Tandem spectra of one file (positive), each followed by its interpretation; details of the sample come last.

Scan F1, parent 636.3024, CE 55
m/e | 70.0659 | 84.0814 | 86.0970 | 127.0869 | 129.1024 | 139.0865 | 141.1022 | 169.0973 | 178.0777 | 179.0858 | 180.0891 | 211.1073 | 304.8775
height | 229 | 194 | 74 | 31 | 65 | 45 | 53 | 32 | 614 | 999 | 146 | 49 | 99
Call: Formula C32H36F3N9O2 ([M+H]+), rings plus double bonds: 18. No structure assigned. Elutes at 456 s.
Annotated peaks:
- 178.0777 = C9H9FN3+
- 141.1022 = C7H13N2O+
- 139.0865 = C7H11N2O+
- 129.1024 = C6H13N2O+
- 86.0970 = C5H12N+
- 84.0814 = C5H10N+
- 70.0659 = C4H8N+

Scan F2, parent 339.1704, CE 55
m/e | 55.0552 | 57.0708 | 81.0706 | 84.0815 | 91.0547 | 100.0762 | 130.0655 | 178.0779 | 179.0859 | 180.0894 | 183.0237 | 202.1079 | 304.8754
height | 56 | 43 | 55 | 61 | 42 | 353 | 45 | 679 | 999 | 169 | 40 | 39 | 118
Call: Ion C20H23N2O3+, likely [M+H]+ of C20H22N2O3; structure open. Class: Fluorenes. (p = 0.75). Elutes at 460 s.
Annotated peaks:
- 179.0859 = C14H11+
- 178.0779 = C14H10+•
- 130.0655 = C9H8N+
- 100.0762 = C5H10NO+
- 91.0547 = C7H7+
- 84.0815 = C5H10N+
- 81.0706 = C6H9+
- 57.0708 = C4H9+
- 55.0552 = C4H7+

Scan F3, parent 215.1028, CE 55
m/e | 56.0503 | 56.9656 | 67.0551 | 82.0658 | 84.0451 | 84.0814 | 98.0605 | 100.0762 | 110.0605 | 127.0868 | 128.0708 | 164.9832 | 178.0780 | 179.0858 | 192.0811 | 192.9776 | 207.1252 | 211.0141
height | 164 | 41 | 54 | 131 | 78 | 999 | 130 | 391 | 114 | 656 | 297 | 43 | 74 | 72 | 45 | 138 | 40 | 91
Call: Ion formula C9H15N2O4+; adduct and structure open. Class: Carboxylic acids and derivatives. (p = 1.00). Elutes at 462 s.
Annotated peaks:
- 128.0708 = C6H10NO2+
- 127.0868 = C6H11N2O+
- 110.0605 = C6H8NO+
- 100.0762 = C5H10NO+
- 98.0605 = C5H8NO+
- 84.0814 = C5H10N+
- 84.0451 = C4H6NO+
- 82.0658 = C5H8N+
- 67.0551 = C5H7+
- 56.0503 = C3H6N+

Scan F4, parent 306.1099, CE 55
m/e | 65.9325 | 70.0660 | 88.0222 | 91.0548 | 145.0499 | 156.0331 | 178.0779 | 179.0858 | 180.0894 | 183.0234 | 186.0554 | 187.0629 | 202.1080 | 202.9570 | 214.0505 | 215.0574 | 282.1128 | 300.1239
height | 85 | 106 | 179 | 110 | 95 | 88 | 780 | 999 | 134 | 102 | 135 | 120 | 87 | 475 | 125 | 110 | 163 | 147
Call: Ion formula C17H17NNaO3+; adduct and structure open. Another ion of the same compound would help confirm this. (p = 0.97). Elutes at 465 s.
Annotated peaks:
- 282.1128 = C17H16NO3+
- 214.0505 = C12H8NO3+
- 187.0629 = C11H9NO2+•
- 186.0554 = C11H8NO2+
- 179.0858 = C14H11+
- 178.0779 = C14H10+•
- 91.0548 = C7H7+
- 70.0660 = C4H8N+

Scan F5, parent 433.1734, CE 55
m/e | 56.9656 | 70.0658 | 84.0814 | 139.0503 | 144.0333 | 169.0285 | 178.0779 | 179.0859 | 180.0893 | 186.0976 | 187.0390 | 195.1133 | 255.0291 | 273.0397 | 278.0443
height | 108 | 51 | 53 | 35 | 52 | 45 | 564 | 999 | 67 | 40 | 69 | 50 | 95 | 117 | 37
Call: Ion C23H26N2NaO5+, likely [M+Na]+ of C23H26N2O5; structure open. Class: Fluorenes. Another ion of the same compound would help confirm this. (p = 0.92). Elutes at 465 s.
Annotated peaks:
- 273.0397 = C15H8NNaO3+•
- 195.1133 = C10H15N2O2+
- 187.0390 = C11H7O3+
- 179.0859 = C14H11+
- 178.0779 = C14H10+•
- 84.0814 = C5H10N+
- 70.0658 = C4H8N+

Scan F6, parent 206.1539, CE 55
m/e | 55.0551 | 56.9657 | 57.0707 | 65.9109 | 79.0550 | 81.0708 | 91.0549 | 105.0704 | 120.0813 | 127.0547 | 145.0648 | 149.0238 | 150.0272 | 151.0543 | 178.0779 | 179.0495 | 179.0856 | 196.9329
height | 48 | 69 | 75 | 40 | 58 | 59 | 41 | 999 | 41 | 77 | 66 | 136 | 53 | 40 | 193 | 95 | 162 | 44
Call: Ion formula C13H20NO+; adduct and structure open. (p = 0.90). Elutes at 465 s.
Annotated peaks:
- 120.0813 = C8H10N+
- 105.0704 = C8H9+
- 91.0549 = C7H7+
- 81.0708 = C6H9+
- 79.0550 = C6H7+
- 57.0707 = C4H9+
- 55.0551 = C4H7+

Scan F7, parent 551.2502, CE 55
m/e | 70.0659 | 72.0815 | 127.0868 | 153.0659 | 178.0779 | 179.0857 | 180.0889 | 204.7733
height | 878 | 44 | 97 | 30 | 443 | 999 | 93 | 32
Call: Ion formula C29H35N4O7+; adduct and structure open. Class: Polypeptides. (p = 0.95). Elutes at 466 s.
Annotated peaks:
- 179.0857 = C14H11+
- 178.0779 = C14H10+•
- 127.0868 = C6H11N2O+
- 72.0815 = C4H10N+
- 70.0659 = C4H8N+

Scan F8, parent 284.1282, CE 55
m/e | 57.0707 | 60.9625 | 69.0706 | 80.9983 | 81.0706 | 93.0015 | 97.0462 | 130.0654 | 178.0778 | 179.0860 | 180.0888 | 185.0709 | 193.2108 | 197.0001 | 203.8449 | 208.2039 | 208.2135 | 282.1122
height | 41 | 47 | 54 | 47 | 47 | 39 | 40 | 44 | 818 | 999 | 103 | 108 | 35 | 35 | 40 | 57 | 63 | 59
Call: Ion formula C17H18NO3+; adduct and structure open. Class: Fluorenes. (p = 0.99). Elutes at 466 s.
Annotated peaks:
- 179.0860 = C14H11+
- 178.0778 = C14H10+•
- 81.0706 = C6H9+
- 80.9983 = C4HO2+
- 69.0706 = C5H9+
- 57.0707 = C4H9+

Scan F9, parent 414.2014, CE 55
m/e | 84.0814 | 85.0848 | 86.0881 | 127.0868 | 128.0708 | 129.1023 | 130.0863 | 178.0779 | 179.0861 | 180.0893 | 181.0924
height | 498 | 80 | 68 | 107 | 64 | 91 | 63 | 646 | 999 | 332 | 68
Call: Ion formula C22H28N3O5+; adduct and structure open. Another ion of the same compound would help confirm this. (p = 0.92). Elutes at 467 s.
Annotated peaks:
- 179.0861 = C14H11+
- 178.0779 = C14H10+•
- 130.0863 = C6H12NO2+
- 129.1023 = C6H13N2O+
- 128.0708 = C6H10NO2+
- 127.0868 = C6H11N2O+
- 84.0814 = C5H10N+

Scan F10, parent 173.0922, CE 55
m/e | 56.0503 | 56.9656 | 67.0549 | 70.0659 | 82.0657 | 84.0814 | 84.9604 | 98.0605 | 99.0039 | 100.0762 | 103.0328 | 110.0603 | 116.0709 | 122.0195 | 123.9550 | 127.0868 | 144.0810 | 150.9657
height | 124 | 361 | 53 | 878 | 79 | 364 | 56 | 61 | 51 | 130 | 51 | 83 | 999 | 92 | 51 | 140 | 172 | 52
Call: Ion C7H13N2O3+, likely [M+H]+ of C7H12N2O3; structure open. Class: Carboxylic acids and derivatives. (p = 0.93). Elutes at 472 s.
Annotated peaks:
- 127.0868 = C6H11N2O+
- 116.0709 = C5H10NO2+
- 110.0603 = C6H8NO+
- 100.0762 = C5H10NO+
- 98.0605 = C5H8NO+
- 84.0814 = C5H10N+
- 82.0657 = C5H8N+
- 70.0659 = C4H8N+
- 67.0549 = C5H7+
- 56.0503 = C3H6N+
Chance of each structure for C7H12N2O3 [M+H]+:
- Glycyl-L-proline, NCC(=O)N1CCCC1C(=O)O (0.26)
- none of these (0.74)

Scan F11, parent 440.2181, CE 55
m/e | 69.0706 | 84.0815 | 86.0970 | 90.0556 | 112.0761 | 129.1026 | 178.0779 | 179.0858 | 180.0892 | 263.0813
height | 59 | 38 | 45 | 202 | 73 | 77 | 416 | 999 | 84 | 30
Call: Ion C24H30N3O5+, likely [M+H]+ of C24H29N3O5; structure open. (p = 0.86). Elutes at 473 s.
Annotated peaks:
- 179.0858 = C14H11+
- 178.0779 = C14H10+•
- 129.1026 = C6H13N2O+
- 112.0761 = C6H10NO+
- 90.0556 = C3H8NO2+
- 86.0970 = C5H12N+
- 69.0706 = C5H9+

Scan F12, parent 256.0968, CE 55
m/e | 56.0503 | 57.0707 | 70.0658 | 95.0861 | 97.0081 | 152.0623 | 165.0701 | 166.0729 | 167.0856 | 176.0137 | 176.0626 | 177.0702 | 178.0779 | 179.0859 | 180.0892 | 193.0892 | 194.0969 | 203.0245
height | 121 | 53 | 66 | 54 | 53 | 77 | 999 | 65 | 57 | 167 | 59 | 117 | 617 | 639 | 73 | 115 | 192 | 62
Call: Ion C15H14NO3+, likely [M+H]+ of C15H13NO3; structure open. Class: Fluorenes. (p = 0.93). Elutes at 475 s.
Annotated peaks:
- 194.0969 = C14H12N+
- 193.0892 = C14H11N+•
- 179.0859 = C14H11+
- 178.0779 = C14H10+•
- 177.0702 = C14H9+
- 167.0856 = C13H11+
- 165.0701 = C13H9+
- 70.0658 = C4H8N+
- 56.0503 = C3H6N+

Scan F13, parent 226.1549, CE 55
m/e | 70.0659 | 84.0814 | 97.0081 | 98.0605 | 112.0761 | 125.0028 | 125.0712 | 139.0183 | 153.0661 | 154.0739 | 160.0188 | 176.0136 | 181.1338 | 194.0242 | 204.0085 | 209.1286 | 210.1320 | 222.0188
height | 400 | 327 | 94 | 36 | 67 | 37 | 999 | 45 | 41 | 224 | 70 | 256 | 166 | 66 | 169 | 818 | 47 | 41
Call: Ion C11H20N3O2+, likely [M+H]+ of C11H19N3O2; structure open. Class: Carboxylic acids and derivatives. (p = 0.80). Elutes at 476 s.
Annotated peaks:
- 209.1286 = C11H17N2O2+
- 181.1338 = C10H17N2O+
- 154.0739 = C7H10N2O2+•
- 153.0661 = C7H9N2O2+
- 125.0712 = C6H9N2O+
- 112.0761 = C6H10NO+
- 84.0814 = C5H10N+
- 70.0659 = C4H8N+
Chance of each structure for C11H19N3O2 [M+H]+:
- NCCCCC1NC(=O)C2CCCN2C1=O (0.30)
- none of these (0.70)

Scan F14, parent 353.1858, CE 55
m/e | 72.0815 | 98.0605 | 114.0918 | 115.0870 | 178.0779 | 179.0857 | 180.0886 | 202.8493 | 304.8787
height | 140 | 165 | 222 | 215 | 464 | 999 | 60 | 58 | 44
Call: Ion C21H25N2O3+, likely [M+H]+ of C21H24N2O3; structure open. Class: Fluorenes. (p = 0.97). Elutes at 478 s.
Annotated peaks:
- 179.0857 = C14H11+
- 178.0779 = C14H10+•
- 115.0870 = C5H11N2O+
- 114.0918 = C6H12NO+
- 98.0605 = C5H8NO+
- 72.0815 = C4H10N+
Chance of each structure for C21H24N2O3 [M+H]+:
- CC(=O)NCCCCNC(=O)OCC1c2ccccc2-c2ccccc21 (in silico) (0.22)
- none of these (0.78)

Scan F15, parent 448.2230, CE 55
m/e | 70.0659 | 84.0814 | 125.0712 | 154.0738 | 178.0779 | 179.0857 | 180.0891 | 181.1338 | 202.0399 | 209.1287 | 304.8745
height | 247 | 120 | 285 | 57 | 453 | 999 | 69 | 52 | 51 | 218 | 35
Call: Ion C26H30N3O4+, likely [M+H]+ of C26H29N3O4; structure open. Class: Fluorenes. (p = 0.87). Elutes at 478 s.
Annotated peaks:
- 209.1287 = C11H17N2O2+
- 181.1338 = C10H17N2O+
- 179.0857 = C14H11+
- 178.0779 = C14H10+•
- 125.0712 = C6H9N2O+
- 84.0814 = C5H10N+
- 70.0659 = C4H8N+
Chance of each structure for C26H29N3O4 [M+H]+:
- O=C(NCCCCC1NC(=O)C2CCCN2C1=O)OCC1c2ccccc2-c2ccccc21 (in silico) (0.16)
- none of these (0.84)

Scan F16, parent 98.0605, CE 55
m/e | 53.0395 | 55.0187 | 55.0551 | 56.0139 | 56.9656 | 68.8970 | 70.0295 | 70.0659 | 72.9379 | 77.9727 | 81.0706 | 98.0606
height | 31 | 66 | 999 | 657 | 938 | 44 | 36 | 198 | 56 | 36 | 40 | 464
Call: Ion formula C5H8NO+; adduct and structure open. (p = 1.00). Elutes at 479 s.
Annotated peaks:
- 98.0606 = C5H8NO+ (precursor)
- 70.0659 = C4H8N+
- 56.0139 = C2H2NO+
- 55.0551 = C4H7+
- 55.0187 = C3H3O+

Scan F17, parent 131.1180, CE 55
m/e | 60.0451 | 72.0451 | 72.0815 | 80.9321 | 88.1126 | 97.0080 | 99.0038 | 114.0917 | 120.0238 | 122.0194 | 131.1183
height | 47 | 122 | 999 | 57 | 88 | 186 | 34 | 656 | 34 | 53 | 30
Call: Best structure, with high confidence: N-acetylputrescine, CC(=O)NCCCCN (C6H14N2O, [M+H]+). Class: Carboximidic acids and derivatives. (p = 0.97). Elutes at 484 s.
Annotated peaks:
- 131.1183 = C6H15N2O+ (precursor)
- 114.0917 = C6H12NO+
- 88.1126 = C5H14N+
- 72.0815 = C4H10N+ (piece *CCCCN)
- 72.0451 = C3H6NO+
- 60.0451 = C2H6NO+
Chance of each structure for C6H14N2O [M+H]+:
- N-acetylputrescine, CC(=O)NCCCCN (0.97)
- none of these (0.03)

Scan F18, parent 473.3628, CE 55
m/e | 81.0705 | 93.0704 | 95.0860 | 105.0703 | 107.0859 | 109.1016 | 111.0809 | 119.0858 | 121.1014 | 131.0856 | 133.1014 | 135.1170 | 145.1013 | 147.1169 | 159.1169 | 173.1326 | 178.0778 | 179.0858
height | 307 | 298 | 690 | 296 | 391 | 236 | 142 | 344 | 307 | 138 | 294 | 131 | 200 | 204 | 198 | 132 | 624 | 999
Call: Ion formula C30H49O4+; adduct and structure open. Class: Prenol lipids. (p = 1.00). Elutes at 484 s.
Annotated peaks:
- 179.0858 = C14H11+
- 178.0778 = C14H10+•
- 173.1326 = C13H17+
- 159.1169 = C12H15+
- 147.1169 = C11H15+
- 145.1013 = C11H13+
- 135.1170 = C10H15+
- 133.1014 = C10H13+
- 131.0856 = C10H11+
- 121.1014 = C9H13+
- 119.0858 = C9H11+
- 111.0809 = C7H11O+
- 109.1016 = C8H13+
- 107.0859 = C8H11+
- 105.0703 = C8H9+
- 95.0860 = C7H11+
- 93.0704 = C7H9+
- 81.0705 = C6H9+

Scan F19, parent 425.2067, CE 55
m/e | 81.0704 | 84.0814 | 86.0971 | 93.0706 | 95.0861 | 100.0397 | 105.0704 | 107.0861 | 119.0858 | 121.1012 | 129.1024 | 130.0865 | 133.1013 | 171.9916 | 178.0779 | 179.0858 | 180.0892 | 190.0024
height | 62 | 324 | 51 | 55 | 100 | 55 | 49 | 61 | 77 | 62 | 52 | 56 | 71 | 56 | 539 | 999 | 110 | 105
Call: Ion C24H29N2O5+, likely [M+H]+ of C24H28N2O5; structure open. Class: Fluorenes. (p = 0.90). Elutes at 485 s.
Annotated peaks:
- 179.0858 = C14H11+
- 178.0779 = C14H10+•
- 133.1013 = C10H13+
- 130.0865 = C6H12NO2+
- 129.1024 = C6H13N2O+
- 121.1012 = C9H13+
- 119.0858 = C9H11+
- 107.0861 = C8H11+
- 105.0704 = C8H9+
- 100.0397 = C4H6NO2+
- 95.0861 = C7H11+
- 93.0706 = C7H9+
- 86.0971 = C5H12N+
- 84.0814 = C5H10N+
- 81.0704 = C6H9+

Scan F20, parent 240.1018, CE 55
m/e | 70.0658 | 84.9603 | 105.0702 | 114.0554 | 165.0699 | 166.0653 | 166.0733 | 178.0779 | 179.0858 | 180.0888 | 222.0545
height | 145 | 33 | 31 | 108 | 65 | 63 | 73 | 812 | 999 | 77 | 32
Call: Ion C15H14NO2+, likely [M+H]+ of C15H13NO2; structure open. (p = 0.77). Elutes at 491 s.
Annotated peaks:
- 179.0858 = C14H11+
- 178.0779 = C14H10+•
- 166.0653 = C12H8N+
- 165.0699 = C13H9+
- 114.0554 = C5H8NO2+
- 70.0658 = C4H8N+
Chance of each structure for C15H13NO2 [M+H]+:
- 9-Fluorenylmethyl carbamate, NC(=O)OCC1c2ccccc2-c2ccccc21 (0.47)
- none of these (0.53)

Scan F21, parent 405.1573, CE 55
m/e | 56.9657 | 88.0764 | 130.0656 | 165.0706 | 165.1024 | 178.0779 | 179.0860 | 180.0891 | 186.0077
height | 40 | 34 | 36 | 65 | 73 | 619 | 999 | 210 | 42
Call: Ion C22H26KN2O3+, likely [M+K]+ of C22H26N2O3; structure open. Class: Fluorenes. Another ion of the same compound would help confirm this. (p = 0.92). Elutes at 493 s.
Annotated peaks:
- 179.0860 = C14H11+
- 178.0779 = C14H10+•
- 165.1024 = C9H13N2O+
- 165.0706 = C13H9+

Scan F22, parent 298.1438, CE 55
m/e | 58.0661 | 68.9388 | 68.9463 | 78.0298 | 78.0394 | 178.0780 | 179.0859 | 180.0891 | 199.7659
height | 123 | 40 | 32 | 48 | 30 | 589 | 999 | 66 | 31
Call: Ion formula C18H20NO3+; adduct and structure open. Class: Fluorenes. (p = 0.99). Elutes at 495 s.
Annotated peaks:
- 179.0859 = C14H11+
- 178.0780 = C14H10+•
- 58.0661 = C3H8N+
Chance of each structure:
- 9H-fluoren-9-ylmethyl N-(1-hydroxypropan-2-yl)carbamate, CC(CO)NC(=O)OCC1c2ccccc2-c2ccccc21 as [M+H]+ (0.13)
- 9H-fluoren-9-ylmethyl prop-2-enyl carbonate, C=CCOC(=O)OCC1c2ccccc2-c2ccccc21 as [M+NH4]+ (0.08)
- none of these (0.79)

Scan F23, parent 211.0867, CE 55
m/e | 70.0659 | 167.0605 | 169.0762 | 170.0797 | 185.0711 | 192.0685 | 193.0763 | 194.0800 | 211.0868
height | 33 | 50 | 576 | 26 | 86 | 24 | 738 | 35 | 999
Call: C13H10N2O, seen as [M+H]+. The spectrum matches 1-acetyl beta carboline, c12ccnc(C(C)=O)c1[nH]c1ccccc12 (MSI level 2). Compound class: Alkaloids and derivatives > Harmala alkaloids. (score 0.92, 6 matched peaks). Elutes at 496 s.
Annotated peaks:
- 211.0868 = C13H11N2O+ (precursor)
- 193.0763 = C13H9N2+
- 185.0711 = C11H9N2O+
- 169.0762 = C11H9N2+
- 167.0605 = C11H7N2+

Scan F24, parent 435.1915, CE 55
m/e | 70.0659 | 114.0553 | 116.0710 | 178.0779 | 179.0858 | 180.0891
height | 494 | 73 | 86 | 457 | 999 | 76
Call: Ion formula C25H27N2O5+; adduct and structure open. Class: Fluorenes. (p = 0.99). Elutes at 496 s.
Annotated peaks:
- 179.0858 = C14H11+
- 178.0779 = C14H10+•
- 116.0710 = C5H10NO2+
- 114.0553 = C5H8NO2+
- 70.0659 = C4H8N+

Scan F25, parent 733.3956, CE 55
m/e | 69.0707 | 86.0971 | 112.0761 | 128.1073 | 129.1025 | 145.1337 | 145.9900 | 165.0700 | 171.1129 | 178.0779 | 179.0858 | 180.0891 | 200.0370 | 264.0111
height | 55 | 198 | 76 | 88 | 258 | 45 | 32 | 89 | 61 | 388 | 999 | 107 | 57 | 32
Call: Ion C44H53N4O6+, likely [2M+H]+ of C22H26N2O3; structure open. Class: Fluorenes. Another ion of the same compound would help confirm this. (p = 0.92). Elutes at 497 s.
Annotated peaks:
- 179.0858 = C14H11+
- 178.0779 = C14H10+•
- 171.1129 = C8H15N2O2+
- 165.0700 = C13H9+
- 145.1337 = C7H17N2O+
- 129.1025 = C6H13N2O+
- 128.1073 = C7H14NO+
- 112.0761 = C6H10NO+
- 86.0971 = C5H12N+
- 69.0707 = C5H9+

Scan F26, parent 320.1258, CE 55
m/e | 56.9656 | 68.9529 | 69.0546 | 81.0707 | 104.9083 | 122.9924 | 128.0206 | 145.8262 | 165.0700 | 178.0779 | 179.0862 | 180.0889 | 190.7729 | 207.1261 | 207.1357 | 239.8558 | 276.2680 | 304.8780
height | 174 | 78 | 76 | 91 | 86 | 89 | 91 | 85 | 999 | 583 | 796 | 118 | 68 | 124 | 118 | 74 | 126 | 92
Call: Ion formula C18H19NNaO3+; adduct and structure open. Class: Fluorenes. Another ion of the same compound would help confirm this. (p = 0.97). Elutes at 498 s.
Annotated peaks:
- 207.1261 = C12H17NO2+•
- 179.0862 = C14H11+
- 178.0779 = C14H10+•
- 165.0700 = C13H9+
- 81.0707 = C6H9+

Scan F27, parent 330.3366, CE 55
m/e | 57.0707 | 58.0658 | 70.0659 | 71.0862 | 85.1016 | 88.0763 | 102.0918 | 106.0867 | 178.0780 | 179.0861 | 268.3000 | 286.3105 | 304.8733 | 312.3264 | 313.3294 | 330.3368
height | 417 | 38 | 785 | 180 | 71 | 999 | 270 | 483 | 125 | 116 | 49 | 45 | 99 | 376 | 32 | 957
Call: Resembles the [M+H]+ spectrum of Lauryldiethanolamine (CCCCCCCCCCCCN(CCO)CCO, m/z 274.2741); the precursor differs by +C4H8. (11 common, 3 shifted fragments) Ion C20H44NO2+, neutral C20H43NO2. Likely change: C4H8 more (longer chain). The formula is firmer than the structure. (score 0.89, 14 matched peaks). Elutes at 499 s.
Annotated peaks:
- 330.3368 = C20H44NO2+ (precursor)
- 312.3264 = C20H42NO+
- 268.3000 = C18H38N+
- 106.0867 = C4H12NO2+
- 102.0918 = C5H12NO+
- 88.0763 = C4H10NO+
- 85.1016 = C6H13+
- 71.0862 = C5H11+
- 70.0659 = C4H8N+
- 58.0658 = C3H8N+
- 57.0707 = C4H9+

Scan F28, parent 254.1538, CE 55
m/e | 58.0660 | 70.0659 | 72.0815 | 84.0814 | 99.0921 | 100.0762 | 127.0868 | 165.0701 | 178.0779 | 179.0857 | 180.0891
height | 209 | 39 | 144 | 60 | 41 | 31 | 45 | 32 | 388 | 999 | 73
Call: Ion formula C17H20NO+; adduct and structure open. (p = 0.98). Elutes at 500 s.
Annotated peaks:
- 179.0857 = C14H11+
- 178.0779 = C14H10+•
- 84.0814 = C5H10N+
- 72.0815 = C4H10N+
- 58.0660 = C3H8N+

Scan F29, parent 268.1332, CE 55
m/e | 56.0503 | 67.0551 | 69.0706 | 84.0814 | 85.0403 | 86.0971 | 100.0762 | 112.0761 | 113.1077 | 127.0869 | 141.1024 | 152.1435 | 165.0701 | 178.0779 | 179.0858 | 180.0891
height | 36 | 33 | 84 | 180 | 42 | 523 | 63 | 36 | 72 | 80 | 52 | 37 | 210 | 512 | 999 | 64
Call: Tentative composition C17H18NO2+. (p = 0.78). Elutes at 501 s.
Annotated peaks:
- 179.0858 = C14H11+
- 178.0779 = C14H10+•
- 165.0701 = C13H9+
- 100.0762 = C5H10NO+
- 86.0971 = C5H12N+
- 84.0814 = C5H10N+
- 69.0706 = C5H9+

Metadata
Organism or sample type: Bacteroides thetaiotaomicron
MS platform: Thermo Q-Exactive HF
Method: Fmoc-derivatization-LC-HRMS
Material: microbial cells
Treatment: 13C-labelled inulin tracer
Strain: ATCC 29148
Time: 24 h
Title: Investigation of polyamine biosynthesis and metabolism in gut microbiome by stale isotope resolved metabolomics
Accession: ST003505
